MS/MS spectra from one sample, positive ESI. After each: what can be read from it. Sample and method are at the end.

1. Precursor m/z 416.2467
(189.112,1000) = C9H17O4+, (125.096,925) = C8H13O+, (277.217,916) = C18H29O2+, (416.247,865) = precursor, (97.101,692) = C7H13+, (122.027,647) = C3H8NO2S+, (93.070,645) = C7H9+, (398.237,642) = C21H36NO4S+ (H2O lost), (81.070,531) = C6H9+, (352.230,523) = C20H34NO2S+ (CH2O2 + H2O lost), (95.086,495) = C7H11+, (107.086,492) = C8H11+, (67.055,444) = C5H7+, (121.101,435) = C9H13+, (135.117,416) = C10H15+, (83.086,395) = C6H11+, (99.080,390) = C6H11O+, (370.243,374), (132.012,362) = C4H6NO2S+, (71.086,359) = C5H11+, (109.101,349) = C8H13+, (133.101,325) = C10H13+, (79.054,312) = C6H7+, (230.122,299) = C11H20NO2S+, (86.097,285) = C5H12N+, (161.133,152) = C12H17+, (259.205,152) = C18H27O+, (147.117,148) = C11H15+, (76.022,147) = C2H6NS+, (119.086,139) = C9H11+, (335.204,138) = C20H31O2S+ (CH7NO3 lost), (69.070,138) = C5H9+, (105.070,134) = C8H9+, (70.065,134) = C4H8N+, (55.055,131) = C4H7+, (159.117,125) = C12H15+
Which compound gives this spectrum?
Tentative composition C21H38NO5S+. (p = 0.71). It comes off at 267 s.
Possible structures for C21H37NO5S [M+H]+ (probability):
CCCCCC=CC(CC(=O)CCCCCCCC(=O)O)SCC(N)C(=O)O (in silico) 0.15
none of these 0.85

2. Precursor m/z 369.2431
(369.242,1000) = precursor, (351.233,532) = C24H31O2+ (H2O lost), (333.222,233) = C24H29O+ (2 H2O lost), (209.133,233) = C16H17+, (207.065,214), (227.143,169) = C16H19O+, (175.039,73) = C10H7O3+, (173.097,65) = C12H13O+, (213.127,65) = C15H17O+, (157.101,61) = C12H13+, (107.085,60) = C8H11+, (253.196,56) = C19H25+, (121.065,53) = C8H9O+, (95.086,52) = C7H11+, (145.101,51) = C11H13+, (352.237,51), (159.117,50) = C12H15+, (241.158,49), (133.101,49) = C10H13+, (175.112,46) = C12H15O+, (305.227,45) = C23H29+ (CH2O2 + H2O lost), (171.117,44) = C13H15+, (311.201,43) = C21H27O2+ (C3H6O lost), (323.237,43) = C23H31O+ (CH2O2 lost), (121.101,43) = C9H13+, (81.070,42) = C6H9+, (225.162,41), (199.149,40), (185.133,38) = C14H17+, (183.117,38) = C14H15+, (105.070,38) = C8H9+, (119.085,37) = C9H11+, (131.085,37) = C10H11+, (223.148,36) = C17H19+, (85.065,36) = C5H9O+, (123.081,35) = C8H11O+
What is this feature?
Tentative composition C24H33O3+. Class: Steroids and steroid derivatives. (p = 0.85). It comes off at 265 s.

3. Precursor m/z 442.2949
(106.050,1000) = C3H8NO3+, (337.252,785) = C24H33O+, (319.242,472) = C24H31+, (442.297,410) = precursor, (209.133,391) = C16H17+, (227.143,172) = C16H19O+, (60.045,146), (213.164,146) = C16H21+, (95.086,136) = C7H11+, (107.086,125) = C8H11+, (159.117,124) = C12H15+, (88.039,123) = C3H6NO2+, (199.148,120) = C15H19+, (243.211,118), (188.092,114) = C8H14NO4+, (81.070,112) = C6H9+, (227.180,112) = C17H23+, (211.149,108) = C16H19+, (185.133,106) = C14H17+, (225.164,103) = C17H21+, (119.086,101) = C9H11+, (121.101,100) = C9H13+, (161.133,96) = C12H17+, (177.055,90), (105.070,86) = C8H9+, (109.101,86) = C8H13+, (133.101,85) = C10H13+, (85.065,54) = C5H9O+, (338.256,53), (145.101,49) = C11H13+, (295.242,48) = C22H31+, (135.117,48) = C10H15+, (201.164,45) = C15H21+, (223.149,44) = C17H19+, (147.117,44) = C11H15+, (157.101,43) = C12H13+
Annotation?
Level 3: related to the [M+H-2H2O]+ ion of Ser-DCA, CC(CCC(=O)NC(CO)C(=O)O)C1CCC2C3CCC4CC(O)CCC4(C)C3CC(O)C12C, with -H2 (-2.0157 Da). Ion formula C27H40NO4+. Treat the relationship as a lead only. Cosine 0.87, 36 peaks. It comes off at 259 s.

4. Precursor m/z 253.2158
(95.086,1000) = C7H11+, (81.070,957) = C6H9+, (121.101,948) = C9H13+, (135.117,741) = C10H15+, (69.070,737) = C5H9+, (83.086,715) = C6H11+, (93.070,458) = C7H9+, (67.055,426) = C5H7+, (109.101,397) = C8H13+, (253.217,375) = precursor, (235.206,340) = C16H27O+ (H2O lost), (107.085,315) = C8H11+, (133.101,315) = C10H13+, (147.117,304), (55.055,300) = C4H7+, (217.195,281) = C16H25+ (2 H2O lost), (97.101,254) = C7H13+, (161.133,235), (111.081,228) = C7H11O+, (57.070,216) = C4H9+, (99.080,214) = C6H11O+, (143.086,128), (79.054,128) = C6H7+, (56.965,126), (149.132,116) = C11H17+, (125.096,115) = C8H13O+, (105.070,107) = C8H9+, (123.116,101) = C9H15+, (139.112,100) = C9H15O+, (224.126,94), (91.055,92) = C7H7+, (85.065,89) = C5H9O+, (111.117,89) = C8H15+, (137.132,84) = C10H17+, (71.050,76) = C4H7O+, (119.085,74) = C9H11+
Best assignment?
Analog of FA 18:2;O; mass difference -44.0262, -C2H4O. Likely C16H28O2, observed as [M+H]+. The link is tentative. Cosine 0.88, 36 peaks. It comes off at 270 s.

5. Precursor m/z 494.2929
(126.022,1000) = C2H8NO3S+, (476.282,487) = C27H42NO4S+ (H2O lost), (351.268,323) = C25H35O+, (145.101,256) = C11H13+, (222.080,231) = C8H16NO4S+, (86.097,224), (213.164,199) = C16H21+, (159.117,179) = C12H15+, (241.196,177) = C18H25+, (223.149,134) = C17H19+, (241.159,128) = C17H21O+, (199.149,123) = C15H19+, (227.180,89) = C17H23+, (107.086,78) = C8H11+, (477.288,76), (157.101,74) = C12H13+, (333.260,73) = C22H37S+, (131.085,67) = C10H11+, (147.117,63) = C11H15+, (81.070,63) = C6H9+, (69.070,61), (194.048,60), (95.086,57) = C7H11+, (119.086,53) = C9H11+, (197.133,53) = C15H17+, (338.258,53), (93.070,52), (109.102,51) = C8H13+, (239.180,50) = C18H23+, (120.066,49), (70.066,48), (72.081,47), (83.086,46), (121.101,46) = C9H13+, (173.133,44) = C13H17+, (171.118,41)
Best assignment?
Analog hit: Taurocholic acid | CC(CCC(O)=NCCS(=O)(=O)O)C1CCC2C3C(O)CC4CC(O)CCC4(C)C3CC(O)C12C | [M+H-2H2O]+ | delta +14.0157 | +CH2. Ion formula C27H44NO5S+. The scaffold is a hypothesis. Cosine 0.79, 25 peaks. It comes off at 264 s.

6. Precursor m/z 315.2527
(279.231,1000) = C18H31O2+ (2 H2O lost), (95.086,822) = C7H11+, (81.070,736) = C6H9+, (109.101,587) = C8H13+, (67.055,421) = C5H7+, (261.221,415) = C18H29O+ (3 H2O lost), (123.117,344) = C9H15+, (121.101,267) = C9H13+, (135.117,251) = C10H15+, (107.086,221) = C8H11+, (60.045,204), (243.211,202) = C18H27+ (H8O4 lost), (161.133,200) = C12H17+, (147.117,183) = C11H15+, (93.070,169) = C7H9+, (85.029,166) = C4H5O2+, (297.243,146) = C18H33O3+ (H2O lost), (69.070,145) = C5H9+, (145.100,121), (149.133,88) = C11H17+, (105.070,88) = C8H9+, (173.132,88) = C13H17+, (79.055,80) = C6H7+, (71.050,79) = C4H7O+, (83.086,72) = C6H11+, (137.132,71) = C10H17+, (131.086,68) = C10H11+, (187.148,64), (119.086,61) = C9H11+, (55.055,58) = C4H7+, (133.101,52) = C10H13+, (280.235,52), (97.101,45) = C7H13+, (83.049,40) = C5H7O+, (97.065,40), (244.955,37)
Annotation?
Ion formula C18H35O4+; adduct and structure open. (p = 1.00). It comes off at 259 s.

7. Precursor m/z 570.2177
(516.188,1000) = C26H30NO10+ (3 H2O lost), (534.198,522) = C26H32NO11+ (2 H2O lost), (86.096,382) = C5H12N+, (552.208,336) = C26H34NO12+ (H2O lost), (570.220,289) = precursor, (517.191,281), (70.065,220) = C4H8N+, (120.081,175) = C8H10N+, (253.195,83) = C19H25+, (72.081,70) = C4H10N+, (514.168,61), (136.076,53) = C8H10NO+, (553.209,50), (104.967,40)
Identity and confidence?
The ion is best explained as C26H36NO13+. It comes off at 251 s.

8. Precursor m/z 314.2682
(60.045,1000) = C2H6NO+, (314.269,376) = precursor, (296.259,141) = C18H34NO2+ (H2O lost), (95.086,100) = C7H11+, (72.045,98), (81.070,86) = C6H9+, (119.086,79), (93.070,71) = C7H9+, (67.055,64) = C5H7+, (133.102,60), (121.101,59) = C9H13+, (145.101,51), (278.248,50), (83.086,47) = C6H11+, (109.101,40) = C8H13+, (105.069,35), (159.117,28), (69.070,25) = C5H9+, (107.086,24) = C8H11+, (79.055,24) = C6H7+, (57.070,23) = C4H9+, (135.117,23) = C10H15+
Which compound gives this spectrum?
Level 3: related to the [M+H]+ ion of 3-hydroxyhexadecanoyl glycine, CCCCCCCCCCCCCC(O)CC(=O)NCC(=O)O, with -O (-15.9949 Da). Likely C18H35NO3, observed as [M+H]+. The formula is firmer than the structure. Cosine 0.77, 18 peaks. It comes off at 270 s.

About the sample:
Species: Mus musculus
Instrument: Q Exactive
Extract: methanol-water (1:1)
Material: jejunum
Method: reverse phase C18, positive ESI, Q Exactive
Data set: ABX 3D Mouse Plates 1-16
Tags: 3DMouse
Repository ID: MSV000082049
